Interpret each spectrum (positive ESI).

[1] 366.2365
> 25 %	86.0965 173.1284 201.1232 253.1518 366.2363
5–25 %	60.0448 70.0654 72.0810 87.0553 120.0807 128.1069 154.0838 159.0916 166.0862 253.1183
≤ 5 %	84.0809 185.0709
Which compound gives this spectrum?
Ion C17H33N3NaO4+, likely [M+Na]+ of C17H33N3O4; structure open. Retention 2.1 min.
Peak assignments: 60.0448 C2H6NO+; 70.0654 C4H8N+; 72.0810 C4H10N+; 84.0809 C5H10N+; 86.0965 C5H12N+; 87.0553 C3H7N2O+; 120.0807 C8H10N+; 128.1069 C7H14NO+; 154.0838 C6H13NNaO2+; 159.0916 C10H11N2+; 166.0862 C9H12NO2+; 173.1284 C8H17N2O2+; 201.1232 C9H17N2O3+; 253.1518 C11H22N2NaO3+; 366.2363 C17H33N3NaO4+ precursor

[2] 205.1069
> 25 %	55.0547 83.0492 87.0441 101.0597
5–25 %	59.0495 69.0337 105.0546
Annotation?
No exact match. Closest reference: Ethylene glycol diglycidyl ether, C(COCC1CO1)OCC1CO1 ([M+H]+ 175.0965), shifted by +30.0106 (+CH2O). Likely C9H16O5, observed as [M+H]+. The scaffold is a hypothesis. Retention 2.0 min.
Peak assignments: 55.0547 C4H7+; 59.0495 C3H7O+; 83.0492 C5H7O+; 87.0441 C4H7O2+; 101.0597 C5H9O2+; 105.0546 C4H9O3+

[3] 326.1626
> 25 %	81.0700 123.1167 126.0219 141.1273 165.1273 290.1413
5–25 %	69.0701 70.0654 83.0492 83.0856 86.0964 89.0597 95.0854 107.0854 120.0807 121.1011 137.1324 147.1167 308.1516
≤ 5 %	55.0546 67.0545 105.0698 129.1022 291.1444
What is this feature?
Ion C13H28NO6S+, likely [M+H]+ of C13H27NO6S; structure open. Retention 1.9 min.
Peak assignments: 55.0546 C4H7+; 67.0545 C5H7+; 69.0701 C5H9+; 70.0654 C4H8N+; 81.0700 C6H9+; 83.0492 C5H7O+; 83.0856 C6H11+; 86.0964 C5H12N+; 89.0597 C4H9O2+; 95.0854 C7H11+; 105.0698 C8H9+; 107.0854 C8H11+; 120.0807 C8H10N+; 121.1011 C9H13+; 123.1167 C9H15+; 126.0219 C2H8NO3S+; 137.1324 C10H17+; 141.1273 C9H17O+; 147.1167 C11H15+; 165.1273 C11H17O+; 290.1413 C13H24NO4S+; 308.1516 C13H26NO5S+

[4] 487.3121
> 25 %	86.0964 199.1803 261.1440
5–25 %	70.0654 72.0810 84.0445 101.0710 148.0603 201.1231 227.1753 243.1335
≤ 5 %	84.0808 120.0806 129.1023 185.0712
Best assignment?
Ion formula C23H43N4O7+; adduct and structure open. Retention 2.1 min.
Peak assignments: 70.0654 C4H8N+; 72.0810 C4H10N+; 84.0445 C4H6NO+; 84.0808 C5H10N+; 86.0964 C5H12N+; 101.0710 C4H9N2O+; 120.0806 C8H10N+; 129.1023 C6H13N2O+; 148.0603 C5H10NO4+; 185.0712 C11H9N2O+; 199.1803 C11H23N2O+; 201.1231 C9H17N2O3+; 227.1753 C12H23N2O2+; 243.1335 C11H19N2O4+; 261.1440 C11H21N2O5+

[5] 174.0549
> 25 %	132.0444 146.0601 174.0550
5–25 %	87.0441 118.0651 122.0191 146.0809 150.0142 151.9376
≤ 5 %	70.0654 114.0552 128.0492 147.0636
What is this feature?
Ion formula C10H8NO2+; adduct and structure open. Retention 2.2 min.
Peak assignments: 118.0651 C8H8N+; 128.0492 C9H6N+; 132.0444 C8H6NO+; 146.0601 C9H8NO+; 174.0550 C10H8NO2+ precursor
Possible structures (probability): (2-oxo-2,3-dihydro-1H-indol-3-yl)acetic acid, O=C(O)CC1C(O)=Nc2ccccc21 as [M+H-H2O]+ 0.26; N-Phenylmaleimide, O=C1C=CC(=O)N1c1ccccc1 as [M+H]+ 0.04; none of these 0.70

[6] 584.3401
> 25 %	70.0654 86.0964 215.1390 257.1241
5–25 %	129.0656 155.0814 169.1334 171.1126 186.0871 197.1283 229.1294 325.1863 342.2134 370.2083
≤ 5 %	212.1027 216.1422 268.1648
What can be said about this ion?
Ion C26H46N7O8+, likely [M+H]+ of C26H45N7O8; structure open. Likely class: Polypeptides. Retention 1.8 min.
Peak assignments: 70.0654 C4H8N+; 86.0964 C5H12N+; 129.0656 C5H9N2O2+; 155.0814 C7H11N2O2+; 169.1334 C9H17N2O+; 171.1126 C8H15N2O2+; 186.0871 C7H12N3O3+; 197.1283 C10H17N2O2+; 212.1027 C9H14N3O3+; 215.1390 C10H19N2O3+; 229.1294 C9H17N4O3+; 268.1648 C13H22N3O3+; 370.2083 C16H28N5O5+

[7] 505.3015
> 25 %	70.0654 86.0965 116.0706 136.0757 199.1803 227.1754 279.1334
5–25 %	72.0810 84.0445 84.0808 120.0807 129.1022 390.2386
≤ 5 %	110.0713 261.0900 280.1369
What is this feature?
Ion C26H41N4O6+, likely [M+H]+ of C26H40N4O6; structure open. Retention 2.1 min.
Peak assignments: 70.0654 C4H8N+; 72.0810 C4H10N+; 84.0445 C4H6NO+; 84.0808 C5H10N+; 86.0965 C5H12N+; 110.0713 C5H8N3+; 116.0706 C5H10NO2+; 120.0807 C8H10N+; 129.1022 C6H13N2O+; 136.0757 C8H10NO+; 199.1803 C11H23N2O+; 227.1754 C12H23N2O2+; 261.0900 C18H13O2+; 279.1334 C14H19N2O4+; 390.2386 C21H32N3O4+

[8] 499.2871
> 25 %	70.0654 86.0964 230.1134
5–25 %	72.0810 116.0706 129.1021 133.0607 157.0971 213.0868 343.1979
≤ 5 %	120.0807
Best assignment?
Ion C22H39N6O7+, likely [M+H]+ of C22H38N6O7; structure open. Retention 1.8 min.
Peak assignments: 70.0654 C4H8N+; 72.0810 C4H10N+; 86.0964 C5H12N+; 116.0706 C5H10NO2+; 120.0807 C8H10N+; 129.1021 C6H13N2O+; 133.0607 C4H9N2O3+; 157.0971 C7H13N2O2+; 213.0868 C9H13N2O4+; 230.1134 C9H16N3O4+; 343.1979 C15H27N4O5+

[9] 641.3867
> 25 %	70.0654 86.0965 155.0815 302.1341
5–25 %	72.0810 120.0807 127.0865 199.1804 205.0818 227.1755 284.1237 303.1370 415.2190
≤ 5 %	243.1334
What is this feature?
Ion C30H53N6O9+, likely [M+H]+ of C30H52N6O9; structure open. Retention 2.2 min.
Peak assignments: 70.0654 C4H8N+; 72.0810 C4H10N+; 86.0965 C5H12N+; 120.0807 C8H10N+; 127.0865 C6H11N2O+; 155.0815 C7H11N2O2+; 199.1804 C11H23N2O+; 205.0818 C7H13N2O5+; 227.1755 C12H23N2O2+; 243.1334 C11H19N2O4+; 284.1237 C12H18N3O5+; 302.1341 C12H20N3O6+; 415.2190 C18H31N4O7+

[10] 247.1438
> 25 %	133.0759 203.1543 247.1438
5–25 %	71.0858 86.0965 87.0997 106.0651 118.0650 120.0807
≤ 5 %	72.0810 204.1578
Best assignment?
Ion formula C14H19N2O2+; adduct and structure open. Retention 1.8 min.
Peak assignments: 71.0858 C5H11+; 72.0810 C4H10N+; 86.0965 C5H12N+; 106.0651 C7H8N+; 118.0650 C8H8N+; 120.0807 C8H10N+; 133.0759 C8H9N2+; 203.1543 C13H19N2+; 247.1438 C14H19N2O2+ precursor

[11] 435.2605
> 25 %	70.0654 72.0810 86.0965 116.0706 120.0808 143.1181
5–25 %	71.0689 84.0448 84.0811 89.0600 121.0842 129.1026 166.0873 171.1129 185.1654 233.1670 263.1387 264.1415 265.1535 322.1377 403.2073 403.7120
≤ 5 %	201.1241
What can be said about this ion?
Ion C22H35N4O5+, likely [M+H]+ of C22H34N4O5; structure open. Retention 2.3 min.
Peak assignments: 70.0654 C4H8N+; 72.0810 C4H10N+; 84.0448 C4H6NO+; 84.0811 C5H10N+; 86.0965 C5H12N+; 116.0706 C5H10NO2+; 120.0808 C8H10N+; 129.1026 C6H13N2O+; 143.1181 C7H15N2O+; 171.1129 C8H15N2O2+; 185.1654 C10H21N2O+; 201.1241 C9H17N2O3+; 263.1387 C14H19N2O3+; 265.1535 C14H21N2O3+

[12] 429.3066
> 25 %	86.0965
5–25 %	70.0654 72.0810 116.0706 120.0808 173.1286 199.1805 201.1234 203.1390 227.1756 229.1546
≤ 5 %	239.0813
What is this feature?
Ion C21H41N4O5+, likely [M+H]+ of C21H40N4O5; structure open. Retention 2.2 min.
Peak assignments: 70.0654 C4H8N+; 72.0810 C4H10N+; 86.0965 C5H12N+; 116.0706 C5H10NO2+; 120.0808 C8H10N+; 173.1286 C8H17N2O2+; 199.1805 C11H23N2O+; 201.1234 C9H17N2O3+; 203.1390 C9H19N2O3+; 227.1756 C12H23N2O2+; 229.1546 C11H21N2O3+

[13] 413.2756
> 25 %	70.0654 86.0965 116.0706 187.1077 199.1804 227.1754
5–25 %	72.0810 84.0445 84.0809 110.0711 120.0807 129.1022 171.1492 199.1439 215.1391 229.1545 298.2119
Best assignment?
Ion C20H37N4O5+, likely [M+H]+ of C20H36N4O5; structure open. Likely class: Polypeptides. Retention 1.9 min.
Peak assignments: 70.0654 C4H8N+; 72.0810 C4H10N+; 84.0445 C4H6NO+; 84.0809 C5H10N+; 86.0965 C5H12N+; 110.0711 C5H8N3+; 116.0706 C5H10NO2+; 120.0807 C8H10N+; 129.1022 C6H13N2O+; 171.1492 C9H19N2O+; 187.1077 C8H15N2O3+; 199.1439 C10H19N2O2+; 199.1804 C11H23N2O+; 215.1391 C10H19N2O3+; 227.1754 C12H23N2O2+; 229.1545 C11H21N2O3+; 298.2119 C15H28N3O3+
Possible structures for C20H36N4O5 [M+H]+ (probability): CC(C)CC(N)C(=O)NC(CC(C)C)C(=O)NC(C)C(=O)N1CCCC1C(=O)O 0.18; CCC(C)C(N)C(=O)NC(CC(C)C)C(=O)NC(C)C(=O)N1CCCC1C(=O)O 0.04; CCC(C)C(NC(=O)C(N)CC(C)C)C(=O)NC(C)C(=O)N1CCCC1C(=O)O (in silico) 0.04; none of these 0.74

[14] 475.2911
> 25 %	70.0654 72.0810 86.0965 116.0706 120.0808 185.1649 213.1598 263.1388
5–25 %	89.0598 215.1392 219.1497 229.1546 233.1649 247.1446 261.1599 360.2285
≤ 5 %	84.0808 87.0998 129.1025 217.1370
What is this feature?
Ion C25H39N4O5+, likely [M+H]+ of C25H38N4O5; structure open. Retention 2.3 min.
Peak assignments: 70.0654 C4H8N+; 72.0810 C4H10N+; 84.0808 C5H10N+; 86.0965 C5H12N+; 116.0706 C5H10NO2+; 120.0808 C8H10N+; 129.1025 C6H13N2O+; 185.1649 C10H21N2O+; 213.1598 C11H21N2O2+; 215.1392 C10H19N2O3+; 219.1497 C13H19N2O+; 229.1546 C11H21N2O3+; 233.1649 C14H21N2O+; 247.1446 C14H19N2O2+; 261.1599 C15H21N2O2+; 263.1388 C14H19N2O3+; 360.2285 C20H30N3O3+

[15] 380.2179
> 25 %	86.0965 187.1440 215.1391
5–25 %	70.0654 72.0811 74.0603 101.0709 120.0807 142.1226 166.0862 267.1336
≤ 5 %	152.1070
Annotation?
Ion C19H30N3O5+, likely [M+H]+ of C19H29N3O5; structure open. Retention 2.1 min.
Peak assignments: 70.0654 C4H8N+; 72.0811 C4H10N+; 74.0603 C3H8NO+; 86.0965 C5H12N+; 101.0709 C4H9N2O+; 120.0807 C8H10N+; 142.1226 C8H16NO+; 152.1070 C9H14NO+; 166.0862 C9H12NO2+; 187.1440 C9H19N2O2+; 215.1391 C10H19N2O3+; 267.1336 C13H19N2O4+
Possible structures for C19H29N3O5 [M+H]+ (probability): Thr-Ile-Phe, CCC(C)C(NC(=O)C(N)C(C)O)C(=O)NC(Cc1ccccc1)C(=O)O 0.44; Thr-Leu-Phe, CC(C)CC(NC(=O)C(N)C(C)O)C(=O)NC(Cc1ccccc1)C(=O)O 0.07; none of these 0.49

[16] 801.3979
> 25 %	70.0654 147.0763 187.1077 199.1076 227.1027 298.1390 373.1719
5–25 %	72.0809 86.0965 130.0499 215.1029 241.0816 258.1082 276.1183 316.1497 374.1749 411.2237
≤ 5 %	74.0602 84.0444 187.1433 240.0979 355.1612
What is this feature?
Ion formula C34H57N8O14+; adduct and structure open. Likely class: Polypeptides. Retention 1.8 min.
Peak assignments: 70.0654 C4H8N+; 72.0809 C4H10N+; 74.0602 C3H8NO+; 84.0444 C4H6NO+; 86.0965 C5H12N+; 130.0499 C5H8NO3+; 147.0763 C5H11N2O3+; 187.1077 C8H15N2O3+; 187.1433 C9H19N2O2+; 199.1076 C9H15N2O3+; 227.1027 C10H15N2O4+; 240.0979 C10H14N3O4+; 241.0816 C10H13N2O5+; 258.1082 C10H16N3O5+; 276.1183 C10H18N3O6+; 298.1390 C13H20N3O5+; 316.1497 C13H22N3O6+

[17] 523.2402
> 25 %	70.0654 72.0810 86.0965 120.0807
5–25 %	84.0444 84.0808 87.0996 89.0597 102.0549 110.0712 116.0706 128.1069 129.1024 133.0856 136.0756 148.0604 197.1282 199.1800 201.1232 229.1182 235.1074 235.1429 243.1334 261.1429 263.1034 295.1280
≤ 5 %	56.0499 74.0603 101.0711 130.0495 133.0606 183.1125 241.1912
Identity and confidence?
Ion C24H35N4O9+, likely [M+H]+ of C24H34N4O9; structure open. Retention 2.0 min.
Peak assignments: 56.0499 C3H6N+; 70.0654 C4H8N+; 72.0810 C4H10N+; 74.0603 C3H8NO+; 84.0444 C4H6NO+; 84.0808 C5H10N+; 86.0965 C5H12N+; 89.0597 C4H9O2+; 101.0711 C4H9N2O+; 102.0549 C4H8NO2+; 110.0712 C5H8N3+; 116.0706 C5H10NO2+; 120.0807 C8H10N+; 128.1069 C7H14NO+; 129.1024 C6H13N2O+; 130.0495 C5H8NO3+; 133.0606 C4H9N2O3+; 133.0856 C6H13O3+; 136.0756 C8H10NO+; 148.0604 C5H10NO4+; 183.1125 C9H15N2O2+; 197.1282 C10H17N2O2+; 199.1800 C11H23N2O+; 201.1232 C9H17N2O3+; 229.1182 C10H17N2O4+; 235.1074 C12H15N2O3+; 235.1429 C13H19N2O2+; 241.1912 C13H25N2O2+; 243.1334 C11H19N2O4+; 263.1034 C13H15N2O4+; 295.1280 C14H19N2O5+

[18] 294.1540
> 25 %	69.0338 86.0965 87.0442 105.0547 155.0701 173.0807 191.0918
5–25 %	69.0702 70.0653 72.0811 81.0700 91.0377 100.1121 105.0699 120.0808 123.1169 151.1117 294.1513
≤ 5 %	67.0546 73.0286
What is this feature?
Ion formula C12H24NO7+; adduct and structure open. Retention 2.3 min.
Peak assignments: 67.0546 C5H7+; 69.0338 C4H5O+; 69.0702 C5H9+; 73.0286 C3H5O2+; 81.0700 C6H9+; 87.0442 C4H7O2+; 105.0547 C4H9O3+; 105.0699 C8H9+; 123.1169 C9H15+; 151.1117 C10H15O+; 155.0701 C8H11O3+; 173.0807 C8H13O4+; 191.0918 C8H15O5+; 294.1513 C12H24NO7+ precursor

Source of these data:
Source given for the study: environmental samples
Acquired on: Q Exactive
Preparation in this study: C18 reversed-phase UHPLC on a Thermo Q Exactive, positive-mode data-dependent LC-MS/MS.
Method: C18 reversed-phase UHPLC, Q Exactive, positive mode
Data set: EMP 500 Metabolomics
Keywords: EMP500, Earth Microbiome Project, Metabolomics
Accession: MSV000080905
